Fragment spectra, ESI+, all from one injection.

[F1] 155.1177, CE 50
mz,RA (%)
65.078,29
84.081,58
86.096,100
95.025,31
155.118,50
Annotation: Ion formula C8H15N2O+; adduct and structure open. Confidence 0.98. RT 1099 s.

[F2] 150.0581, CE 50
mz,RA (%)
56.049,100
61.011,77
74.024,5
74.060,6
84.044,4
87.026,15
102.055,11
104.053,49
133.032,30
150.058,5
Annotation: Level 2: Methionine | C5H11NO2S | [M+H]+ | CSCCC(N)C(=O)O. Class: Organic acids and derivatives > Carboxylic acids and derivatives. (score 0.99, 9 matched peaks). RT 1100 s.

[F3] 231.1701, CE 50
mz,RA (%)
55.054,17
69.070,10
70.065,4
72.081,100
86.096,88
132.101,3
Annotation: Level 2: ValylIsoleucine | C11H22N2O3 | [M+H]+ | CCC(C)C(NC(=O)C(N)C(C)C)C(=O)O A positional isomer or stereoisomer could give the same spectrum. Class: Carboxylic acids and derivatives. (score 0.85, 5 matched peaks). RT 1100 s.

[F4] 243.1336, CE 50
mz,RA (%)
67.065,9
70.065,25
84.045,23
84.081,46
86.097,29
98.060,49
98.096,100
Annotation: Ion formula C11H19N2O4+; adduct and structure open. Confidence 0.99. RT 1100 s.

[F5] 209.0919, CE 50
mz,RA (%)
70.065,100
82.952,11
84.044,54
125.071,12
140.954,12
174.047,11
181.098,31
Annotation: Assigned ions: 181.098 C9H13N2O2+, 84.044 C4H6NO+, 70.065 C4H8N+. Ion formula C10H13N2O3+; adduct and structure open. Class: Carboxylic acids and derivatives. Confidence 1.00. RT 1100 s.
Chance of each structure: 1,7-diazatricyclo[7.3.0.03,7]dodecane-2,6,8-trione, O=C1C2CCC(=O)N2C(=O)C2CCCN12 as [M+H]+ (21%); Cyclo(Pro-Glu), O=C(O)CCC1NC(=O)C2CCCN2C1=O as [M+H-H2O]+ (10%); PyroGlu-Pro, O=C1CCC(C(=O)N2CCCC2C(=O)O)N1 as [M+H-H2O]+ (6%); other (63%)

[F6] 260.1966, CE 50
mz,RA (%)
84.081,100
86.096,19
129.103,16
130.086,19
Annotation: Likely formula C12H25N3O3 ([M+H]+, ion C12H26N3O3+). Class: Carboxylic acids and derivatives. Confidence 0.99. RT 1100 s.

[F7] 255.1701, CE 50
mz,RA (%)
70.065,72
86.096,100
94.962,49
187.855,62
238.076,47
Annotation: Ion formula C13H23N2O3+; adduct and structure open. Confidence 0.95. RT 1100 s.

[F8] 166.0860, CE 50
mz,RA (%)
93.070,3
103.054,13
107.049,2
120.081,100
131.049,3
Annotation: Peaks explained: 131.049 C9H7O+, 120.081 C8H10N+, 107.049 C7H7O+, 103.054 C8H7+, 93.070 C7H9+. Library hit: Phenylalanine; C9H11NO2; [M+H]+; NC(Cc1ccccc1)C(=O)O. (Organic acids and derivatives > Carboxylic acids and derivatives). RT 1101 s.

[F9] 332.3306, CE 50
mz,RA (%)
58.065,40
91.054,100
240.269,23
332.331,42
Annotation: [M]+ of C23H42N: Benzyl-dimethyl-tetradecylammonium, CCCCCCCCCCCCCC[N+](C)(C)Cc1ccccc1, or an isomer much like it. Class: Benzene and substituted derivatives. Confidence 0.97. RT 1101 s.
Chance of each structure for C23H42N [M]+: Benzyl-dimethyl-tetradecylammonium, CCCCCCCCCCCCCC[N+](C)(C)Cc1ccccc1 (97%); other (3%)

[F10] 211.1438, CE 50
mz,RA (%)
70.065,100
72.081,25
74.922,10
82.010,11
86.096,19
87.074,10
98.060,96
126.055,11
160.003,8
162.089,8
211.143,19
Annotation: Fragments: 98.060 C5H8NO+, 72.081 C4H10N+, 70.065 C4H8N+. Ion formula C11H19N2O2+; adduct and structure open. Class: Carboxylic acids and derivatives. Confidence 1.00. RT 1101 s.

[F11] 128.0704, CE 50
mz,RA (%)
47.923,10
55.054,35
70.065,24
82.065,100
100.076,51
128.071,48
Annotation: Likely formula C6H9NO2 ([M+H]+, ion C6H10NO2+). Confidence 0.80. RT 1101 s.

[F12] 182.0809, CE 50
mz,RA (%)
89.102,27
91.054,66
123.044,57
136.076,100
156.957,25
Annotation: Likely formula C9H11NO3 ([M+H]+, ion C9H12NO3+). Confidence 0.86. RT 1101 s.
Chance of each structure for C9H11NO3 [M+H]+: 3-Hydroxyphenylalanine, NC(Cc1cccc(O)c1)C(=O)O (37%); Tyrosine, NC(Cc1ccc(O)cc1)C(=O)O (9%); other (54%)

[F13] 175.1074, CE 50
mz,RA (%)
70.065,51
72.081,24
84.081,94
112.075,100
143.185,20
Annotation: Ion formula C7H15N2O3+; adduct and structure open. Class: Carboxylic acids and derivatives. Confidence 0.99. RT 1101 s.
Chance of each structure for C7H14N2O3 [M+H]+: N-epsilon-Formyl-L-lysine, NC(CCCCNC=O)C(=O)O (20%); other (80%)

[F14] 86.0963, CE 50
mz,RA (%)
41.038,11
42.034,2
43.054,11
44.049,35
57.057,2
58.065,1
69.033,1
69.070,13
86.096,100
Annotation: Ion formula C5H12N+; adduct and structure open. Possibly formed in the source. Confidence 1.00. RT 1101 s.

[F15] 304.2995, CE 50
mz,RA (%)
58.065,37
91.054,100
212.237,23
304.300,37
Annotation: [M]+ of C21H38N: Benzododecinium, CCCCCCCCCCCC[N+](C)(C)Cc1ccccc1, or an isomer much like it. Class: Benzene and substituted derivatives. Confidence 0.97. RT 1102 s.
Chance of each structure for C21H38N [M]+: Benzododecinium, CCCCCCCCCCCC[N+](C)(C)Cc1ccccc1 (97%); other (3%)

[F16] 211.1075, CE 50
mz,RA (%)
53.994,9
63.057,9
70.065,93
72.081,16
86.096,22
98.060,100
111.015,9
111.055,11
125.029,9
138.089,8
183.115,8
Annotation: Ion formula C10H15N2O3+; adduct and structure open. Confidence 1.00. RT 1102 s.

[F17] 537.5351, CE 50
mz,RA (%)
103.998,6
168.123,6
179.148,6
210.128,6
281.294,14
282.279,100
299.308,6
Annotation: Fragment formulas: 282.279 C18H36NO+, 281.294 C18H37N2+. Likely formula C34H68N2O2 ([M+H]+, ion C34H69N2O2+). Class: Fatty Acyls. Confidence 0.97. RT 1102 s.
Chance of each structure for C34H68N2O2 [M+H]+: N-[2-(hexadecanoylamino)ethyl]hexadecanamide, CCCCCCCCCCCCCCCC(=O)NCCNC(=O)CCCCCCCCCCCCCCC (55%); 2-hexyl-N-[2-(2-hexyldecanoylamino)ethyl]decanamide, CCCCCCCCC(CCCCCC)C(=O)NCCNC(=O)C(CCCCCC)CCCCCCCC (4%); other (41%)

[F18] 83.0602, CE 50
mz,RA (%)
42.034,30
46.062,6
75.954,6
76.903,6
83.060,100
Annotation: Ion formula C4H7N2+; adduct and structure open. Confidence 0.99. RT 1102 s.

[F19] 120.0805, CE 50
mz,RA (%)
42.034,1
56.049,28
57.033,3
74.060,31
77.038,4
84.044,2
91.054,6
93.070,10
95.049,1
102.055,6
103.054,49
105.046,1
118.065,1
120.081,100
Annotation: Ion formula C8H10N+; adduct and structure open. Possibly formed in the source. Confidence 1.00. RT 1102 s.

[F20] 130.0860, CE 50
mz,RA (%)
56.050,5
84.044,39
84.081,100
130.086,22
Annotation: Likely formula C6H11NO2 ([M+H]+, ion C6H12NO2+). Class: Carboxylic acids and derivatives. Confidence 0.99. RT 1102 s.
Chance of each structure for C6H11NO2 [M+H]+: Pipecolic acid, O=C(O)C1CCCCN1 (35%); other (65%)

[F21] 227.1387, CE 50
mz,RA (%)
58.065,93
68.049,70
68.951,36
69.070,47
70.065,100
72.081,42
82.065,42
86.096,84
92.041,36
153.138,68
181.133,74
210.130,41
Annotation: Likely formula C11H18N2O3 ([M+H]+, ion C11H19N2O3+). Class: Carboxylic acids and derivatives. Confidence 0.96. RT 1103 s.
Chance of each structure for C11H18N2O3 [M+H]+: cyclo(L-Leu-L-4-Hyp), CC(C)CC1NC(=O)C2CC(O)CN2C1=O (12%); CC(C)CC1NC(=O)C2C(O)CCN2C1=O (10%); CCC(C)C1NC(=O)C2C(O)CCN2C1=O (7%); CCC(C)C1NC(=O)C2CCC(O)N2C1=O (4%); Staphyloamide A, CCC(C)C1NC(=O)C2(O)CCCN2C1=O (4%); other (63%)

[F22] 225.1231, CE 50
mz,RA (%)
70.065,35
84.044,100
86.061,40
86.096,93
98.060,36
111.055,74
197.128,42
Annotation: Ion formula C11H17N2O3+; adduct and structure open. Confidence 1.00. RT 1103 s.

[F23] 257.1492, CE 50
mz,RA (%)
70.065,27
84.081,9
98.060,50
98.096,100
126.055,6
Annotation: Main product ions: 126.055 C6H8NO2+, 98.096 C6H12N+, 98.060 C5H8NO+, 84.081 C5H10N+, 70.065 C4H8N+. Likely formula C12H20N2O4 ([M+H]+, ion C12H21N2O4+). Class: Carboxylic acids and derivatives. Confidence 0.76. RT 1103 s.
Chance of each structure for C12H20N2O4 [M+H]+: CCC(C)C(NC(=O)CN1CCCC1=O)C(=O)O (10%); CC(C)CC(NC(=O)C1CCCN1C=O)C(=O)O (in silico) (6%); CCC(C)C(NC(=O)C1CCCN1C=O)C(=O)O (in silico) (5%); CC(C)CC(NC(=O)CN1CCCC1=O)C(=O)O (3%); other (76%)

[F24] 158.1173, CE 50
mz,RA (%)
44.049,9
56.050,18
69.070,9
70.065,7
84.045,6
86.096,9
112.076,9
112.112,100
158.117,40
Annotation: Assigned ions: 112.112 C7H14N+, 86.096 C5H12N+, 56.050 C3H6N+. Likely formula C8H15NO2 ([M+H]+, ion C8H16NO2+). Class: Carboxylic acids and derivatives. Confidence 0.85. RT 1103 s.
Chance of each structure for C8H15NO2 [M+H]+: 2-(ethenylamino)-4-methylpentanoic acid, C=CNC(CC(C)C)C(=O)O (19%); 2-methyl-4-(2-methylpropyl)-1,3-oxazolidin-5-one, CC(C)CC1NC(C)OC1=O (9%); 2-(pentylideneamino)propanoic acid, CCCCC=NC(C)C(=O)O (6%); C=CNC(C(=O)O)C(C)CC (in silico) (5%); other (61%)

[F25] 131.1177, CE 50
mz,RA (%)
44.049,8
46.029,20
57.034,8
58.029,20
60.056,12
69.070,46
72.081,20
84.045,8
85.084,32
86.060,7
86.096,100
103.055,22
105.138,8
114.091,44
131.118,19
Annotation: Assigned ions: 114.091 C6H12NO+, 86.096 C5H12N+, 69.070 C5H9+, 58.029 C2H4NO+. Likely formula C6H14N2O ([M+H]+, ion C6H15N2O+). Class: Carboxylic acids and derivatives. Confidence 0.96. RT 1104 s.
Chance of each structure for C6H14N2O [M+H]+: N-(5-aminopentyl)formamide, NCCCCCNC=O (45%); other (55%)

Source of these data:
Instrument: Thermo Orbitrap Exploris 240
Run type: pooled QC
Sample: material: Bacterial cells
Project: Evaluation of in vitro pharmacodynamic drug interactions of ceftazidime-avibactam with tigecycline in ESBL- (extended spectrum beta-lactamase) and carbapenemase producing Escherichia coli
